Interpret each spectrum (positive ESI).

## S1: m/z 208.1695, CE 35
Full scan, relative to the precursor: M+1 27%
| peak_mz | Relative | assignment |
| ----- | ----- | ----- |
| 208.170 | 100 | C13H22NO+ precursor |
| 203.088 | 11 |  |
| 185.077 | 13 |  |
| 180.071 | 10 |  |
| 152.107 | 83 | C9H14NO+ (C4H8 lost) |
| 144.066 | 31 |  |
| 137.084 | 10 | C8H11NO+• |
| 135.080 | 21 | C9H11O+ (C4H11N lost) |
| 96.081 | 16 | C6H10N+ |
| 91.055 | 41 | C7H7+ |
Interpretation: Ion formula C13H22NO+; adduct and structure open. Retention time: 394 s.
Structure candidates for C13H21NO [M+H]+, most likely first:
4-[2-(tert-butylamino)ethyl]-2-methylphenol, Cc1cc(CCNC(C)(C)C)ccc1O: 16%
4-[3-(tert-butylamino)propyl]phenol, CC(C)(C)NCCCc1ccc(O)cc1: 3%
not listed: 81%

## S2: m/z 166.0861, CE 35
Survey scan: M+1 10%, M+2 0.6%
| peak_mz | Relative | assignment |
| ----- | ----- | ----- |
| 166.086 | 6 | C9H12NO2+ precursor |
| 149.060 | 2 | C9H9O2+ (NH3 lost) |
| 131.049 | 3 | C9H7O+ (H2O + NH3 lost) |
| 120.081 | 100 | C8H10N+ (CH2O2 lost) |
| 107.049 | 2 | C7H7O+ (C2H5NO lost) |
| 103.055 | 3 | C8H7+ (CH5NO2 lost) |
Interpretation: Putatively Phenylalanine (C9H11NO2, [M+H]+): O=C(O)C(N)Cc1ccccc1. Belongs to Carboxylic acids and derivatives. Retention time: 406 s.

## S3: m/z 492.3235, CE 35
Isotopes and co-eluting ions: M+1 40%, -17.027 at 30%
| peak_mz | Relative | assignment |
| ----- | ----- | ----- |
| 475.300 | 37 | C28H44O4P+ (NH3 lost) |
| 419.234 | 63 | C24H36O4P+ (C4H11N lost) |
| 363.172 | 100 | C20H28O4P+ |
| 307.109 | 60 |  |
| 265.760 | 18 |  |
| 251.047 | 74 | C12H12O4P+ |
| 88.870 | 20 |  |
Interpretation: Ion C28H47NO4P+, likely [M+NH4]+ of C28H43O4P; structure open. Likely class: Organic phosphoric acids and derivatives. Retention time: 412 s.
Structure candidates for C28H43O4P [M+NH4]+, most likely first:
bis(2,4-ditert-butylphenyl) hydrogen phosphate, CC(C)(C)c1ccc(OP(=O)(O)Oc2ccc(C(C)(C)C)cc2C(C)(C)C)c(C(C)(C)C)c1: 54%
bis(2,6-ditert-butylphenyl) hydrogen phosphate, CC(C)(C)c1cccc(C(C)(C)C)c1OP(=O)(O)Oc1c(C(C)(C)C)cccc1C(C)(C)C: 4%
bis(3,5-ditert-butylphenyl) hydrogen phosphate, CC(C)(C)c1cc(OP(=O)(O)Oc2cc(C(C)(C)C)cc(C(C)(C)C)c2)cc(C(C)(C)C)c1: 3%
not listed: 39%

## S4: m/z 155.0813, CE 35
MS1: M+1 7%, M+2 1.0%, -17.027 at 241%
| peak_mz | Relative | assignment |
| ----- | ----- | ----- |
| 155.081 | 100 | C7H11N2O2+ precursor |
| 111.092 | 4 | C6H11N2+ (CO2 lost) |
| 94.066 | 1 | C6H8N+ (CH3NO2 lost) |
| 70.066 | 1 | C4H8N+ (C3H3NO2 lost) |
Interpretation: Ion C7H11N2O2+, likely [M+H]+ of C7H10N2O2; structure open. Retention time: 413 s.

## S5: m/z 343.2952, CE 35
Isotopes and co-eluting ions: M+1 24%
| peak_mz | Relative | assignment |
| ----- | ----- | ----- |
| 317.264 | 2 |  |
| 301.977 | 3 |  |
| 240.232 | 100 | C15H30NO+ |
| 216.920 | 11 |  |
| 105.034 | 2 |  |
| 95.086 | 3 | C7H11+ |
| 85.102 | 2 | C6H13+ |
| 71.086 | 3 | C5H11+ |
| 70.066 | 2 |  |
| 57.071 | 3 | C4H9+ |
Interpretation: [M]+, C19H39N2O3, CCCCCCCCCCCC(=O)NCCC[N+](C)(C)CC(=O)O, Lauramidopropyl betaine [level 2] The spectrum does not place double bonds or branches. Class: Carboxylic acids and derivatives. Retention time: 428 s.

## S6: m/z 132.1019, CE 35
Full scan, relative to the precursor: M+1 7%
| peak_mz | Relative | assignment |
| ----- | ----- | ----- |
| 132.102 | 100 | C6H14NO2+ precursor |
| 86.097 | 15 | C5H12N+ (CH2O2 lost) |
| 59.074 | 16 |  |
| 58.066 | 15 | C3H8N+ (C3H6O2 lost) |
Interpretation: Ion formula C6H14NO2+; adduct and structure open. Retention time: 441 s.
Structure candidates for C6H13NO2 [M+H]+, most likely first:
Alanine betaine, CC(C(=O)[O-])[N+](C)(C)C: 27%
not listed: 73%

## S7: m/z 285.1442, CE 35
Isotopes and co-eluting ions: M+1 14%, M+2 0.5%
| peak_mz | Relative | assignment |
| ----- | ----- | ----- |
| 285.144 | 100 | C13H21N2O5+ precursor |
| 270.121 | 13 | C12H18N2O5+• |
| 241.082 | 19 | C10H13N2O5+ (C3H8 lost) |
| 239.103 | 1 | C11H15N2O4+ (C2H6O lost) |
| 226.131 | 11 | C11H18N2O3+• |
| 225.124 | 1 |  |
| 224.116 | 1 |  |
| 197.092 | 33 | C9H13N2O3+ (C4H8O2 lost) |
| 195.113 | 2 | C10H15N2O2+ (C3H6O3 lost) |
| 138.055 | 2 | C7H8NO2+ |
Interpretation: [M+H]+ of Palythene (C13H20N2O5); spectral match. CC=CNC1=C(OC)C(=NCC(=O)O)CC(O)(CO)C1 The spectrum does not separate it from CCC=NC1=C(OC)C(=NCC(=O)O)CC(O)(CO)C1. Belongs to Organic acids and derivatives > Carboxylic acids and derivatives. Retention time: 447 s.

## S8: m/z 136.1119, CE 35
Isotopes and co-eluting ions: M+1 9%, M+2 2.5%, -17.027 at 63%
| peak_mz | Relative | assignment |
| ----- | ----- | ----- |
| 136.112 | 100 | C9H14N+ precursor |
| 121.089 | 2 | C8H11N+• |
| 67.055 | 1 | C5H7+ (C4H7N lost) |
Interpretation: Ion formula C9H14N+; adduct and structure open. Retention time: 459 s.

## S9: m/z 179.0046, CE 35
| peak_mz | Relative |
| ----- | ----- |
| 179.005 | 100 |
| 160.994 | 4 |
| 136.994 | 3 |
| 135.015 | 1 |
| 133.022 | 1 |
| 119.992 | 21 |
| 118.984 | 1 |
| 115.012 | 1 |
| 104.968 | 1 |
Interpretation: Arsenobetaine, C5H11AsO2, [M+H]+, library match (level 2). SMILES C[As+](C)(C)CC(=O)[O-]. Retention time: 468 s.

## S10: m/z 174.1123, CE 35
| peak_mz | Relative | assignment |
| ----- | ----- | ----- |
| 174.112 | 100 | C8H16NO3+ precursor |
| 142.086 | 1 | C7H12NO2+ (CH4O lost) |
| 128.107 | 1 | C7H14NO+ (CH2O2 lost) |
| 102.092 | 8 | C5H12NO+ (C3H4O2 lost) |
| 72.081 | 1 | C4H10N+ |
| 59.050 | 1 | C3H7O+ |
| 58.066 | 1 | C3H8N+ |
Interpretation: Ion formula C8H16NO3+; adduct and structure open. Retention time: 475 s.

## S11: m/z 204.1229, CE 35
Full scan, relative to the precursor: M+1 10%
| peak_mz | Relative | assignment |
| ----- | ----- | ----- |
| 204.123 | 62 | C9H18NO4+ precursor |
| 145.049 | 17 | C6H9O4+ (C3H9N lost) |
| 144.102 | 3 |  |
| 85.029 | 100 | C4H5O2+ |
| 60.082 | 17 | C3H10N+ |
Interpretation: Ion formula C9H18NO4+; adduct and structure open. Likely class: Carboxylic acids and derivatives. Retention time: 479 s.

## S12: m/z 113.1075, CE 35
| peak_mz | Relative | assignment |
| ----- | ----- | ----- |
| 113.108 | 73 | C6H13N2+ precursor |
| 96.081 | 78 | C6H10N+ (NH3 lost) |
| 79.055 | 4 |  |
| 72.081 | 9 | C4H10N+ (C2H3N lost) |
| 70.066 | 100 | C4H8N+ (C2H5N lost) |
| 69.999 | 2 |  |
| 68.050 | 2 |  |
| 61.988 | 2 |  |
| 58.066 | 17 | C3H8N+ (C3H5N lost) |
| 56.050 | 4 |  |
Interpretation: Ion C6H13N2+, likely [M+H]+ of C6H12N2; structure open. Retention time: 480 s.

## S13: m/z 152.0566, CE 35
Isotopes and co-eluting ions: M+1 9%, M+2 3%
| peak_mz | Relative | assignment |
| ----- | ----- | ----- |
| 152.057 | 100 | C5H6N5O+ precursor |
| 135.030 | 3 | C5H3N4O+ (NH3 lost) |
| 128.045 | 2 |  |
| 110.035 | 3 | C4H4N3O+ (CH2N2 lost) |
| 109.051 | 1 | C4H5N4+ (HNCO lost) |
| 106.049 | 1 |  |
| 59.074 | 2 |  |
| 58.066 | 2 |  |
| 56.050 | 1 | C3H6N+ (C2N4O lost) |
Interpretation: Ion formula C5H6N5O+; adduct and structure open. Likely class: Imidazopyrimidines. Retention time: 483 s.

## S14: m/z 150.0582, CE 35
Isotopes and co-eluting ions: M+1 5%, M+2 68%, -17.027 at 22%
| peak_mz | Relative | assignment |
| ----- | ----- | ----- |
| 150.058 | 19 | C5H12NO2S+ precursor |
| 133.032 | 70 | C5H9O2S+ (NH3 lost) |
| 104.053 | 100 | C4H10NS+ (CH2O2 lost) |
| 102.055 | 24 | C4H8NO2+ (CH4S lost) |
| 87.027 | 8 | C4H7S+ (CH5NO2 lost) |
| 85.029 | 2 | C4H5O2+ (CH7NS lost) |
| 74.061 | 6 | C3H8NO+ (C2H4OS lost) |
| 74.024 | 4 | C2H4NO2+ (C3H8S lost) |
| 61.011 | 25 | C2H5S+ (C3H7NO2 lost) |
| 56.050 | 58 | C3H6N+ (C2H6O2S lost) |
Interpretation: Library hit: Methionine; C5H11NO2S; [M+H]+; CSCCC(N)C(=O)O. Compound class: Carboxylic acids and derivatives. Retention time: 489 s.

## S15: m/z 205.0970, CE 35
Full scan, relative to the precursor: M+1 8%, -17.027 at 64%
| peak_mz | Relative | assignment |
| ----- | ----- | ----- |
| 196.973 | 4 |  |
| 188.070 | 100 | C11H10NO2+ (NH3 lost) |
| 170.060 | 4 | C11H8NO+ (H2O + NH3 lost) |
| 159.092 | 7 | C10H11N2+ (CH2O2 lost) |
| 146.060 | 63 | C9H8NO+ (C2H5NO lost) |
| 144.081 | 11 | C10H10N+ (CH3NO2 lost) |
| 132.081 | 5 | C9H10N+ (C2H3NO2 lost) |
| 130.059 | 5 |  |
| 130.053 | 7 |  |
| 118.065 | 8 | C8H8N+ (C3H5NO2 lost) |
Interpretation: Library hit: Tryptophan; C11H12N2O2; [M+H]+; NC(Cc1c[nH]c2ccccc12)C(=O)O. The isomer O=C(O)CNCc1c[nH]c2ccccc12 fits about as well. (Organoheterocyclic compounds / Indoles and derivatives). Retention time: 505 s.

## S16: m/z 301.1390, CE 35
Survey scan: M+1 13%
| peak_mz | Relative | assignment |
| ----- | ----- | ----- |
| 301.139 | 100 | C13H21N2O6+ precursor |
| 286.116 | 10 |  |
| 257.077 | 18 | C10H13N2O6+ (C3H8 lost) |
| 242.126 | 5 | C11H18N2O4+• |
| 237.087 | 3 | C11H13N2O4+ (C2H8O2 lost) |
| 213.087 | 13 | C9H13N2O4+ (C4H8O2 lost) |
| 209.056 | 6 |  |
| 193.097 | 3 | C10H13N2O2+ |
| 165.066 | 5 | C8H9N2O2+ |
| 163.050 | 2 | C8H7N2O2+ |
Interpretation: Ion C13H21N2O6+, likely [M+H]+ of C13H20N2O6; structure open. Likely class: Carboxylic acids and derivatives. Retention time: 508 s.

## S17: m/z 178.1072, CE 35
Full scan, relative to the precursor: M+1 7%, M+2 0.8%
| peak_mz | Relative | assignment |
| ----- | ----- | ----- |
| 178.107 | 100 | C7H16NO4+ precursor |
| 160.097 | 12 | C7H14NO3+ (H2O lost) |
| 146.081 | 23 | C6H12NO3+ (CH4O lost) |
| 132.102 | 76 | C6H14NO2+ (CH2O2 lost) |
| 128.071 | 39 | C6H10NO2+ (CH6O2 lost) |
| 114.092 | 20 | C6H12NO+ (CH2O2 + H2O lost) |
| 100.076 | 30 | C5H10NO+ (C2H6O3 lost) |
| 88.040 | 52 | C3H6NO2+ (C4H10O2 lost) |
| 82.066 | 27 | C5H8N+ (C2H8O4 lost) |
| 75.045 | 11 | C3H7O2+ |
Interpretation: Ion C7H16NO4+, likely [M+H]+ of C7H15NO4; structure open. Retention time: 519 s.

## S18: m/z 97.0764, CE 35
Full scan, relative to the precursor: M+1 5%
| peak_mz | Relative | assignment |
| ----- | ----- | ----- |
| 97.076 | 100 | C5H9N2+ precursor |
| 56.966 | 1 |  |
| 56.050 | 5 | C3H6N+ (C2H3N lost) |
Interpretation: Ion formula C5H9N2+; adduct and structure open. Retention time: 519 s.

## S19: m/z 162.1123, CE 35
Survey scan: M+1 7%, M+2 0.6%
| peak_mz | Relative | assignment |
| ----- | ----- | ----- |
| 162.112 | 100 | C7H16NO3+ precursor |
| 90.056 | 1 | C3H8NO2+ (C4H8O lost) |
| 60.082 | 1 | C3H10N+ |
| 59.074 | 6 |  |
| 58.066 | 8 | C3H8N+ |
Interpretation: Ion formula C7H16NO3+; adduct and structure open. Retention time: 525 s.

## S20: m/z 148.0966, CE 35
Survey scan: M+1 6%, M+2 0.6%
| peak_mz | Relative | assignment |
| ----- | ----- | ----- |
| 148.097 | 100 | C6H14NO3+ precursor |
| 130.086 | 2 |  |
| 118.086 | 1 |  |
| 104.071 | 6 | C4H10NO2+ (C2H4O lost) |
| 102.092 | 49 | C5H12NO+ (CH2O2 lost) |
| 102.055 | 2 | C4H8NO2+ (C2H6O lost) |
| 84.081 | 11 | C5H10N+ (CH2O2 + H2O lost) |
| 72.081 | 1 |  |
| 59.074 | 2 |  |
| 58.066 | 13 | C3H8N+ (C3H6O3 lost) |
Interpretation: Ion formula C6H14NO3+; adduct and structure open. Likely class: Carboxylic acids and derivatives. Retention time: 532 s.

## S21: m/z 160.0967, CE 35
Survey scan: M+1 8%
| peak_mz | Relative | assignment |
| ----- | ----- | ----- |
| 160.097 | 100 | C7H14NO3+ precursor |
| 114.092 | 2 | C6H12NO+ (CH2O2 lost) |
| 101.060 | 1 | C5H9O2+ (C2H5NO lost) |
| 95.050 | 1 | C6H7O+ (CH7NO2 lost) |
| 88.076 | 4 | C4H10NO+ (C3H4O2 lost) |
| 82.066 | 1 | C5H8N+ (C2H6O3 lost) |
Interpretation: Ion C7H14NO3+, likely [M+H]+ of C7H13NO3; structure open. Retention time: 535 s.

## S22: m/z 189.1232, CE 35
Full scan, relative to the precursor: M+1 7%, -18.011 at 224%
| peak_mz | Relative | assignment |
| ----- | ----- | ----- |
| 189.123 | 13 | C8H17N2O3+ precursor |
| 183.946 | 10 |  |
| 165.936 | 2 |  |
| 130.050 | 100 | C5H8NO3+ (C3H9N lost) |
| 106.899 | 3 |  |
| 102.055 | 6 | C4H8NO2+ (C4H9NO lost) |
| 86.061 | 2 |  |
| 85.029 | 5 | C4H5O2+ |
| 84.045 | 4 | C4H6NO+ |
| 60.082 | 41 | C3H10N+ |
Interpretation: Ion formula C8H17N2O3+; adduct and structure open. Retention time: 540 s.
Structure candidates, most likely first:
DIBOA tetrahexose, C[N+](C)(C)C(CCC(N)=O)C(=O)[O-] as [M]+: 30%
C[N+](C)(C)CC(CC(N)=O)C(=O)O as [M]+ (in silico): 4%
not listed: 66%

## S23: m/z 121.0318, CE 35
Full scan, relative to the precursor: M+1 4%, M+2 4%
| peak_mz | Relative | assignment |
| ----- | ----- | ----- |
| 121.032 | 100 | C4H9O2S+ precursor |
| 106.009 | 1 |  |
| 103.022 | 1 | C4H7OS+ (H2O lost) |
| 75.027 | 4 | C3H7S+ (CH2O2 lost) |
| 63.027 | 4 | C2H7S+ (C2H2O2 lost) |
| 62.019 | 24 |  |
| 61.011 | 29 | C2H5S+ (C2H4O2 lost) |
Interpretation: Ion C4H9O2S+, likely [M+H]+ of C4H8O2S; structure open. Likely class: Carboxylic acids and derivatives. Retention time: 543 s.

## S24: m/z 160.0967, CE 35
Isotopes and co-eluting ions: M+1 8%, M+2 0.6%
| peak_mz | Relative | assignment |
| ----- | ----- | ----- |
| 160.097 | 100 | C7H14NO3+ precursor |
| 142.086 | 1 | C7H12NO2+ (H2O lost) |
| 127.063 | 1 |  |
| 114.092 | 2 | C6H12NO+ (CH2O2 lost) |
| 101.060 | 1 | C5H9O2+ (C2H5NO lost) |
| 96.081 | 1 | C6H10N+ (CH2O2 + H2O lost) |
| 95.050 | 1 | C6H7O+ (CH7NO2 lost) |
| 88.076 | 4 | C4H10NO+ (C3H4O2 lost) |
Interpretation: Ion C7H14NO3+, likely [M+H]+ of C7H13NO3; structure open. Retention time: 556 s.
Structure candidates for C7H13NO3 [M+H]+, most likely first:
Betonicine, C[N+]1(C)CC(O)CC1C(=O)[O-]: 23%
1-ethyl-4-hydroxypyrrolidine-2-carboxylic acid, CCN1CC(O)CC1C(=O)O: 6%
4-hydroxy-1-methylpiperidine-2-carboxylic acid, CN1CCC(O)CC1C(=O)O: 3%
not listed: 68%

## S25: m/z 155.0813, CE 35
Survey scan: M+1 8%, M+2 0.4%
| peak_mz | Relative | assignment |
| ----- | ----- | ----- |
| 155.081 | 100 | C7H11N2O2+ precursor |
| 137.071 | 2 | C7H9N2O+ (H2O lost) |
| 111.092 | 2 | C6H11N2+ (CO2 lost) |
| 110.084 | 6 |  |
| 109.076 | 6 | C6H9N2+ (CH2O2 lost) |
Interpretation: Ion formula C7H11N2O2+; adduct and structure open. Retention time: 559 s.
Structure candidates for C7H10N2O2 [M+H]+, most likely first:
2-(3,5-dimethylimidazol-4-yl)acetic acid, Cc1ncn(C)c1CC(=O)O: 9%
2-(2,3-dimethylimidazol-4-yl)acetic acid, Cc1ncc(CC(=O)O)n1C: 3%
not listed: 88%

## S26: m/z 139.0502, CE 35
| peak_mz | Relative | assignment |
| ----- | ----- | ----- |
| 139.050 | 100 | C6H7N2O2+ precursor |
| 121.040 | 56 | C6H5N2O+ (H2O lost) |
| 97.040 | 1 | C4H5N2O+ (C2H2O lost) |
| 95.061 | 11 | C5H7N2+ (CO2 lost) |
| 93.045 | 7 | C5H5N2+ (CH2O2 lost) |
| 68.050 | 1 | C4H6N+ (C2HNO2 lost) |
| 56.966 | 5 |  |
Interpretation: [M+H]+, C6H6N2O2, O=C(O)C=Cc1c[nH]cn1, Urocanic acid [level 2]. Retention time: 562 s.

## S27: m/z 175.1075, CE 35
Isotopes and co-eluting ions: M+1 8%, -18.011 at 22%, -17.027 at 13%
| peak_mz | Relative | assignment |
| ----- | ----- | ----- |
| 175.108 | 39 | C7H15N2O3+ precursor |
| 158.081 | 58 | C7H12NO3+ (NH3 lost) |
| 143.118 | 6 |  |
| 130.086 | 23 | C6H12NO2+ (CH3NO lost) |
| 130.050 | 100 | C5H8NO3+ (C2H7N lost) |
| 129.102 | 52 | C6H13N2O+ (CH2O2 lost) |
| 102.056 | 4 | C4H8NO2+ (C3H7NO lost) |
| 88.040 | 6 | C3H6NO2+ (C4H9NO lost) |
| 85.029 | 4 | C4H5O2+ (C3H10N2O lost) |
| 84.081 | 16 | C5H10N+ (C2H5NO3 lost) |
Interpretation: Ion C7H15N2O3+, likely [M+H]+ of C7H14N2O3; structure open. Likely class: Carboxylic acids and derivatives. Retention time: 568 s.
Structure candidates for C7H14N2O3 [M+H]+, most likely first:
5-amino-2-(dimethylamino)-5-oxopentanoic acid, CN(C)C(CCC(N)=O)C(=O)O: 7%
Glutamine, N-ethyl-, CCNC(CCC(N)=O)C(=O)O: 4%
Theanine, CCNC(=O)CCC(N)C(=O)O: 3%
not listed: 86%

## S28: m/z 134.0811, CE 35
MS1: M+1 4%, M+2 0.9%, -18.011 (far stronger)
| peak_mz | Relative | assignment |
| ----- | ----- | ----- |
| 134.081 | 64 | C5H12NO3+ precursor |
| 116.071 | 100 | C5H10NO2+ (H2O lost) |
| 102.963 | 1 |  |
| 98.060 | 30 | C5H8NO+ (2 H2O lost) |
| 88.076 | 99 | C4H10NO+ (CH2O2 lost) |
| 74.061 | 22 | C3H8NO+ (C2H4O2 lost) |
| 72.081 | 17 | C4H10N+ (CH2O3 lost) |
| 70.066 | 25 | C4H8N+ (CH2O2 + H2O lost) |
| 58.066 | 3 |  |
| 57.058 | 2 |  |
Interpretation: Ion C5H12NO3+, likely [M+H]+ of C5H11NO3; structure open. Likely class: Carboxylic acids and derivatives. Retention time: 570 s.
Structure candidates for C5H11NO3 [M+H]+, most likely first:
2-Amino-4-hydroxy-3-methylbutanoic acid, CC(CO)C(N)C(=O)O: 6%
CC(C)(O)C(N)C(=O)O: 6%
CCC(O)C(N)C(=O)O: 4%
not listed: 84%

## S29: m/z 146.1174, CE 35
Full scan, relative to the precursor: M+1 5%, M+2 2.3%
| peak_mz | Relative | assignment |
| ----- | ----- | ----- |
| 146.118 | 100 | C7H16NO2+ precursor |
| 123.965 | 1 |  |
| 104.901 | 1 |  |
| 100.076 | 9 | C5H10NO+ (C2H6O lost) |
| 90.055 | 3 | C3H8NO2+ (C4H8 lost) |
| 87.045 | 3 | C4H7O2+ (C3H9N lost) |
| 82.066 | 2 | C5H8N+ (C2H8O2 lost) |
| 60.082 | 25 | C3H10N+ (C4H6O2 lost) |
| 58.066 | 1 | C3H8N+ (C4H8O2 lost) |
| 57.045 | 1 |  |
Interpretation: Ion formula C7H16NO2+; adduct and structure open. Retention time: 572 s.
Structure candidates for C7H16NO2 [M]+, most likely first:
Acetylcholine, CC(=O)OCC[N+](C)(C)C: 38%
Deoxycarnitine, C[N+](C)(C)CCCC(=O)O: 13%
not listed: 49%

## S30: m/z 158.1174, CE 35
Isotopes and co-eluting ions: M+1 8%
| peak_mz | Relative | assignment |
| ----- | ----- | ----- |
| 158.118 | 100 | C8H16NO2+ precursor |
| 141.000 | 23 |  |
| 105.045 | 12 |  |
| 98.097 | 1 |  |
| 95.050 | 40 | C6H7O+ (C2H9NO lost) |
| 81.034 | 1 |  |
| 77.039 | 3 | C6H5+ (C2H11NO2 lost) |
| 72.081 | 2 |  |
| 58.066 | 3 | C3H8N+ |
| 53.039 | 2 | C4H5+ |
Interpretation: Ion formula C8H16NO2+; adduct and structure open. Retention time: 575 s.

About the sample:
MS platform: Q Exactive
This injection: setting: Puget Sound seawater, 8 m depth, summer; time: 48 hours; method: HILIC positive mode DDA; latitude and longitude as deposited: 48.15 N, 123.01 W; treatment: 13C7,15N-labelled homarine; dose: 90 nM; material: marine particulate matter on filter
Project: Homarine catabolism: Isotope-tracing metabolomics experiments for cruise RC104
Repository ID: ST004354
